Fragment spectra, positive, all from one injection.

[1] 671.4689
70.0651 [6] <C4H8N+>, 100.1120 [100] <C6H14N+>, 184.1331 [22] <C10H18NO2+>, 212.1280 [57] <C11H18NO3+>, 325.2118 [5] <C17H29N2O4+>, 452.3115 [77] <C24H42N3O5+>, 453.3147 [13], 537.3653 [10] <C28H49N4O6+ (loss of C5H14N2O2)>.
Call: C33H63N6O8+; most likely C33H59N5O8 as [M+NH4]+. No structure assigned. RT = 275 s

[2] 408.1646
79.0542 [25] <C6H7+>, 91.0541 [23] <C7H7+>, 93.0698 [27] <C7H9+>, 95.0490 [44] <C6H7O+>, 95.0854 [22] <C7H11+>, 99.0440 [67] <C5H7O2+>, 105.0698 [34] <C8H9+>, 119.0490 [100] <C8H7O+>, 121.0283 [39] <C7H5O2+>, 123.0803 [47] <C8H11O+>, 133.0647 [29] <C9H9O+>, 135.0439 [21] <C8H7O2+>, 137.0596 [20] <C8H9O2+>, 179.0701 [31] <C10H11O3+>.
Call: C20H26NO8+; most likely C20H22O8 as [M+NH4]+. No structure assigned. RT = 280 s

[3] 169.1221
67.0543 [11] <C5H7+ (loss of C5H10O2)>, 79.0542 [10] <C6H7+ (loss of C4H10O2)>, 81.0699 [18] <C6H9+ (loss of C4H8O2)>, 91.0541 [13] <C7H7+ (loss of C3H10O2)>, 93.0698 [9] <C7H9+ (loss of C3H8O2)>, 105.0698 [18] <C8H9+ (loss of C2H8O2)>, 107.0854 [31] <C8H11+ (loss of C2H6O2)>, 109.1011 [59] <C8H13+ (loss of C2H4O2)>, 123.0440 [13], 123.0803 [11] <C8H11O+ (loss of C2H6O)>, 123.1167 [12] <C9H15+ (loss of CH2O2)>, 133.1011 [100] <C10H13+ (loss of 2 H2O)>, 151.1116 [61] <C10H15O+ (loss of H2O)>, 169.1221 [9] <precursor>.
Call: The ion is C10H17O2+. Likely class: Lactones. RT = 283 s

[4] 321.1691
95.0491 [24] <C6H7O+>, 121.1011 [34] <C9H13+>, 123.0439 [47] <C7H7O2+ (loss of C11H18O3)>, 141.0545 [27] <C7H9O3+ (loss of C11H16O2)>, 145.1011 [28] <C11H13+ (loss of C7H12O5)>, 161.0959 [27] <C11H13O+ (loss of C7H12O4)>, 163.1116 [96] <C11H15O+ (loss of C7H10O4)>, 181.1221 [57] <C11H17O2+ (loss of C7H8O3)>, 239.1428 [22] <C17H19O+ (loss of CH6O4)>, 257.1534 [33] <C17H21O2+ (loss of CH2O2 + H2O)>, 267.1378 [50] <C18H19O2+ (loss of 3 H2O)>, 285.1482 [71] <C18H21O3+ (loss of 2 H2O)>, 303.1587 [78] <C18H23O4+ (loss of H2O)>, 321.1691 [100] <precursor>.
Call: C18H25O5+; most likely C18H24O5 as [M+H]+. No structure assigned. RT = 270 s.
Possible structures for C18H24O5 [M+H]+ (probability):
CC12CCC3C(CCC4(O)C(O)C(=O)C=CC34O)C1CCC2=O 0.04
Tricycloalternarene L, CC(CCC(=O)O)C1=CCC2(C)OC3=C(CC12)C(=O)CCC3O 0.03
Tricycloalternarene a, CC(CCC(=O)O)C1=CCC2(C)OC3=C(CC12)C(=O)C(O)CC3 0.03
none of these 0.90

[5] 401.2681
81.0699 [64] <C6H9+>, 93.0699 [55] <C7H9+>, 95.0855 [66] <C7H11+>, 107.0855 [61] <C8H11+>, 109.1012 [45] <C8H13+>, 119.0855 [43] <C9H11+>, 120.0808 [43], 121.1010 [51] <C9H13+>, 133.1012 [54] <C10H13+>, 135.1168 [39] <C10H15+>, 159.1168 [44] <C12H15+>, 365.2471 [38], 383.2581 [71], 401.2697 [100] <precursor>.
Call: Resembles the [M+H]+ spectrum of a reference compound (COC(=O)C1(C)CCC2(C)CCC3(C)C(=C2C1)CC(=O)C1C2(C)CCC(O)C(C)(C)C2CCC13C, m/z 485.3625); the precursor differs by -C6H12. Ion C25H37O4+, neutral C25H36O4. The link is tentative. RT = 274 s

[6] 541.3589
70.0652 [21] <C4H8N+>, 86.0964 [100] <C5H12N+>, 100.1120 [47] <C6H14N+>, 101.1154 [12], 184.1335 [44] <C10H18NO2+>, 212.1280 [85] <C11H18NO3+>, 213.1314 [15], 214.1337 [8], 325.2121 [11] <C17H29N2O4+>, 332.6830 [15], 333.1844 [7], 438.2958 [64] <C23H40N3O5+ (loss of C4H9NO2)>, 439.2997 [8], 455.3199 [8].
Call: C27H49N4O7+; most likely C27H48N4O7 as [M+H]+. No structure assigned. Likely class: Carboxylic acids and derivatives. RT = 275 s

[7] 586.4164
70.0651 [7] <C4H8N+>, 86.0964 [90] <C5H12N+>, 100.1120 [24] <C6H14N+>, 184.1330 [27] <C10H18NO2+>, 199.1328 [11] <C11H19O3+>, 212.1280 [70] <C11H18NO3+>, 213.1314 [5], 297.2167 [4] <C16H29N2O3+>, 325.2119 [7] <C17H29N2O4+>, 438.2957 [100] <C23H40N3O5+ (loss of C6H16N2O2)>, 439.2988 [13], 452.3113 [16] <C24H42N3O5+ (loss of C5H14N2O2)>.
Call: C29H56N5O7+; most likely C29H52N4O7 as [M+NH4]+. No structure assigned. RT = 276 s

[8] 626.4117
58.0654 [21] <C3H8N+>, 70.0652 [18] <C4H8N+>, 100.1121 [52] <C6H14N+>, 157.0971 [27] <C7H13N2O2+>, 184.1333 [18] <C10H18NO2+>, 194.1176 [100] <C11H16NO2+>, 199.1321 [16] <C11H19O3+>, 212.1281 [38] <C11H18NO3+>, 368.2546 [17] <C19H34N3O4+>, 452.3115 [15] <C24H42N3O5+ (loss of C7H14N2O3)>, 453.3073 [49] <C23H41N4O5+ (loss of C8H15NO3)>, 481.3018 [38] <C24H41N4O6+ (loss of C7H15NO2)>, 499.3133 [52] <C24H43N4O7+ (loss of C7H13NO)>, 626.4117 [38] <precursor>.
Call: C31H56N5O8+; most likely C31H55N5O8 as [M+H]+. No structure assigned. Likely class: Peptidomimetics. RT = 272 s

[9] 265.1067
83.0491 [25] <C5H7O+ (loss of C9H10O4)>, 131.0855 [7] <C10H11+ (loss of C4H6O5)>, 135.0440 [10] <C8H7O2+ (loss of C6H10O3)>, 139.0390 [100] <C7H7O3+ (loss of C7H10O2)>, 159.0803 [8] <C11H11O+ (loss of C3H6O4)>, 168.0781 [19] <C9H12O3+•>, 188.0833 [7], 191.1066 [13] <C12H15O2+ (loss of C2H2O3)>, 203.1066 [92] <C13H15O2+ (loss of CH2O3)>, 204.1100 [7], 219.1012 [9] <C13H15O3+ (loss of CH2O2)>, 247.0964 [39] <C14H15O4+ (loss of H2O)>, 247.1688 [8], 265.1070 [75] <precursor>.
Call: The ion is C14H17O5+. RT = 277 s

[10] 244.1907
70.0652 [5] <C4H8N+ (loss of C9H18O3)>, 81.0698 [9] <C6H9+ (loss of C7H17NO3)>, 83.0855 [7] <C6H11+ (loss of C7H15NO3)>, 95.0855 [7] <C7H11+ (loss of C6H15NO3)>, 97.1011 [5] <C7H13+ (loss of C6H13NO3)>, 107.0855 [7] <C8H11+ (loss of C5H15NO3)>, 121.1012 [5] <C9H13+ (loss of C4H13NO3)>, 163.1481 [12] <C12H19+ (loss of CH7NO3)>, 180.1745 [20] <C12H22N+ (loss of CH2O2 + H2O)>, 181.1586 [6] <C12H21O+ (loss of CH5NO2)>, 198.1852 [5] <C12H24NO+ (loss of CH2O2)>, 226.0088 [8], 226.1800 [100] <C13H24NO2+ (loss of H2O)>, 227.1834 [6].
Call: C13H26NO3+; most likely C13H25NO3 as [M+H]+. No structure assigned. Likely class: Fatty Acyls. RT = 272 s.
Possible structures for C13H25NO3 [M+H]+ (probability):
13-amino-13-oxotridecanoic acid, NC(=O)CCCCCCCCCCCC(=O)O (in silico) 0.21
none of these 0.79

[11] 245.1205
70.0652 [18], 79.0542 [20] <C6H7+ (loss of C6H14O3S)>, 81.0699 [17] <C6H9+ (loss of C6H12O3S)>, 93.0698 [22] <C7H9+ (loss of C5H12O3S)>, 97.0106 [30] <C5H5S+ (loss of C7H16O3)>, 107.0855 [22] <C8H11+ (loss of C4H10O3S)>, 111.0262 [29] <C6H7S+ (loss of C6H14O3)>, 133.1012 [18] <C10H13+ (loss of C2H8O3S)>, 149.1324 [33] <C11H17+ (loss of CH4O3S)>, 167.0887 [20] <C10H15S+ (loss of C2H6O3)>, 181.1045 [72] <C11H17S+ (loss of CH2O2 + H2O)>, 199.1149 [20] <C11H19OS+ (loss of CH2O2)>, 227.1097 [100] <C12H19O2S+ (loss of H2O)>, 245.1207 [72] <precursor>.
Call: Level 4: C12H21O3S+. RT = 267 s

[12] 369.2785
81.0699 [24] <C6H9+>, 93.0699 [24] <C7H9+>, 95.0855 [37] <C7H11+>, 107.0855 [30] <C8H11+>, 109.1011 [24] <C8H13+>, 119.0854 [19] <C9H11+>, 121.1011 [31] <C9H13+>, 133.1011 [22] <C10H13+>, 135.1167 [19] <C10H15+>, 159.1167 [17] <C12H15+>, 161.1323 [20] <C12H17+>, 201.1637 [16] <C15H21+ (loss of C10H16O2)>, 351.2682 [26] <C25H35O+ (loss of H2O)>, 369.2787 [100] <precursor>.
Call: The ion is C25H37O2+. RT = 280 s.
Possible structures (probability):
Variecolin, C=C(C)C1CCC2(C)CCC3(C)CC4C(C)CC(=O)C4C(C=O)=CCC3C12 as [M+H]+ 0.06
CC1=CCC2(C)C(=O)C3OCC(C)C3C2CC=C(C)C(O)CCC(C)=CCC1 as [M+H-H2O]+ 0.06
none of these 0.88

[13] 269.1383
67.0544 [24] <C5H7+>, 79.0542 [16] <C6H7+ (loss of C8H14O5)>, 81.0699 [85] <C6H9+ (loss of C8H12O5)>, 93.0699 [24] <C7H9+ (loss of C7H12O5)>, 107.0855 [15] <C8H11+ (loss of C6H10O5)>, 121.1012 [19] <C9H13+ (loss of C5H8O5)>, 131.0856 [17] <C10H11+ (loss of C4H10O5)>, 135.1167 [23] <C10H15+ (loss of C4H6O5)>, 145.1011 [80] <C11H13+ (loss of C3H8O5)>, 149.1325 [15] <C11H17+ (loss of C3H4O5)>, 163.1116 [37] <C11H15O+ (loss of C3H6O4)>, 191.1066 [61] <C12H15O2+ (loss of C2H6O3)>, 209.1171 [100] <C12H17O3+ (loss of C2H4O2)>, 269.1382 [15] <precursor>.
Call: The ion is C14H21O5+. RT = 272 s

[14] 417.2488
58.0654 [28] <C3H8N+>, 115.0866 [19] <C5H11N2O+>, 134.0964 [100] <C9H12N+>, 135.0999 [5], 143.0815 [57] <C6H11N2O2+>, 162.0912 [5] <C10H12NO+>, 210.1600 [4] <C11H20N3O+>, 219.1128 [15] <C12H15N2O2+ (loss of C10H18N2O2)>, 238.1549 [17] <C12H20N3O2+ (loss of C10H13NO2)>, 256.1654 [6] <C12H22N3O3+ (loss of C10H11NO)>, 304.1654 [27] <C16H22N3O3+ (loss of C6H11NO)>, 314.1858 [5] <C18H24N3O2+ (loss of C4H9NO2)>, 329.1857 [5] <C19H25N2O3+ (loss of C3H8N2O)>, 417.2492 [12] <precursor>.
Call: C22H33N4O4+; most likely C22H32N4O4 as [M+H]+. No structure assigned. Likely class: Carboxylic acids and derivatives. RT = 278 s.
Possible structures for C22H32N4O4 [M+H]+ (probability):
CC(C)CC1N=C(O)C(C)N(C)C(=O)CN=C(O)C(Cc2ccccc2)N(C)C1=O 0.14
CC(C)CC1NC(=O)C(Cc2ccccc2)N(C)C(=O)CNC(=O)C(C)N(C)C1=O (in silico) 0.03
none of these 0.83

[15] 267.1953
71.0855 [31], 93.0698 [19] <C7H9+ (loss of C9H18O3)>, 95.0854 [14] <C7H11+ (loss of C9H16O3)>, 99.0804 [42] <C6H11O+ (loss of C10H16O2)>, 109.1011 [18] <C8H13+ (loss of C8H14O3)>, 117.0697 [26] <C9H9+ (loss of C7H18O3)>, 119.0854 [16] <C9H11+ (loss of C7H16O3)>, 133.1011 [32] <C10H13+ (loss of C6H14O3)>, 135.0804 [31] <C9H11O+ (loss of C7H16O2)>, 189.1637 [24], 203.1794 [20] <C15H23+ (loss of CH2O2 + H2O)>, 207.1011 [19], 231.1742 [69] <C16H23O+ (loss of 2 H2O)>, 249.1848 [100] <C16H25O2+ (loss of H2O)>.
Call: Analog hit: FA 18:2;O | [M+H]+ | delta -30.0470 | -C2H6. Formula C16H26O3, [M+H]+. The formula is firmer than the structure. RT = 281 s

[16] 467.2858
70.0651 [22] <C4H8N+>, 100.1120 [19] <C6H14N+>, 112.1120 [12] <C7H14N+>, 143.0814 [23] <C6H11N2O2+>, 166.1225 [12] <C10H16NO+>, 184.1331 [17] <C10H18NO2+>, 186.1124 [11] <C9H16NO3+>, 194.1174 [41] <C11H16NO2+>, 211.1439 [45] <C11H19N2O2+>, 212.1280 [46] <C11H18NO3+>, 325.2117 [22] <C17H29N2O4+ (loss of C6H10N2O2)>, 439.2908 [100] <C22H39N4O5+ (loss of CO)>, 440.2939 [13], 467.2859 [45] <precursor>.
Call: C23H39N4O6+; most likely C23H38N4O6 as [M+H]+. No structure assigned. Likely class: Peptidomimetics. RT = 279 s

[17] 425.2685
67.0543 [23] <C5H7+>, 85.0647 [79] <C5H9O+>, 95.0854 [19] <C7H11+>, 113.0596 [40] <C6H9O2+>, 123.0804 [20] <C8H11O+>, 227.1429 [32] <C16H19O+ (loss of C11H18O3)>, 247.1479 [27] <C19H19+ (loss of C8H18O4)>, 265.1586 [75] <C19H21O+ (loss of C8H16O3)>, 283.1691 [73] <C19H23O2+ (loss of C8H14O2)>, 295.2049 [25] <C21H27O+ (loss of C6H10O3)>, 311.2004 [27] <C21H27O2+ (loss of C6H10O2)>, 389.2459 [23] <C27H33O2+ (loss of 2 H2O)>, 407.2569 [100] <C27H35O3+ (loss of H2O)>, 425.2668 [85] <precursor>.
Call: The ion is C27H37O4+. RT = 282 s

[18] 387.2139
93.0698 [5] <C7H9+>, 95.0855 [4] <C7H11+>, 107.0854 [7] <C8H11+>, 121.1011 [5] <C9H13+>, 149.1323 [14] <C11H17+>, 247.1666 [76] <C14H24NaO2+ (loss of C7H8O3)>, 248.1699 [7], 387.2139 [100] <precursor>.
Call: C21H32NaO5+; most likely C21H32O5 as [M+Na]+. No structure assigned. RT = 269 s.
Possible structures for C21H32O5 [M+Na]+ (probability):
Talarolutin B, CC1CC(=O)C2=C(O1)OC1(C)CCC3C(C)(C)C(O)CC(O)C3(C)C1C2 0.19
Tricycloalternarene E, CC(CO)CCCC(C)C1=CCC2(C)OC3=C(CC12O)C(=O)C(O)CC3 0.04
Tricycloalternarene 6b, CC(CCC(O)C(C)(C)O)C1=CCC2(C)OC3=C(CC12)C(=O)C(O)CC3 0.03
Tricycloalternarene 6a, CC(CCC(O)C(C)(C)O)C1=CCC2(C)OC3=C(CC12)C(=O)CCC3O 0.03
none of these 0.71

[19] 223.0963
93.0699 [10] <C7H9+ (loss of C5H6O4)>, 107.0855 [10] <C8H11+ (loss of C4H4O4)>, 111.0441 [35] <C6H7O2+ (loss of C6H8O2)>, 117.0699 [14] <C9H9+ (loss of C3H6O4)>, 135.0804 [18] <C9H11O+ (loss of C3H4O3)>, 145.0648 [18] <C10H9O+ (loss of C2H6O3)>, 149.0233 [11] <C8H5O3+ (loss of C4H10O)>, 159.9691 [10], 163.0752 [15] <C10H11O2+ (loss of C2H4O2)>, 180.1021 [9], 181.0859 [100] <C10H13O3+ (loss of C2H2O)>, 183.1014 [16], 205.0859 [18] <C12H13O3+ (loss of H2O)>, 223.0963 [93] <precursor>.
Call: The ion is C12H15O4+. RT = 266 s

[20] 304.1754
69.0335 [4] <C4H5O+>, 81.0699 [7] <C6H9+>, 93.0699 [5] <C7H9+>, 95.0855 [5] <C7H11+>, 100.1121 [5], 107.0855 [21] <C8H11+ (loss of C6H15NO6)>, 109.1012 [5] <C8H13+ (loss of C6H13NO6)>, 113.0597 [100] <C6H9O2+ (loss of C8H17NO4)>, 121.1011 [7] <C9H13+ (loss of C5H13NO6)>, 123.1169 [5] <C9H15+ (loss of C5H11NO6)>, 134.0964 [9], 149.0960 [13] <C10H13O+ (loss of C4H13NO5)>, 149.1323 [5] <C11H17+ (loss of C3H9NO6)>, 167.1067 [7] <C10H15O2+ (loss of C4H11NO4)>.
Call: The ion is C14H26NO6+. RT = 282 s

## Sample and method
Source: Alternaria
Acquired on: Q Exactive
Sample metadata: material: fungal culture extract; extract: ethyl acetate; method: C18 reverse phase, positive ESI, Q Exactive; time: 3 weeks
Title: Chemical and Genetic Fungal Diversity
Keywords: LCMS, ALTERNARIA
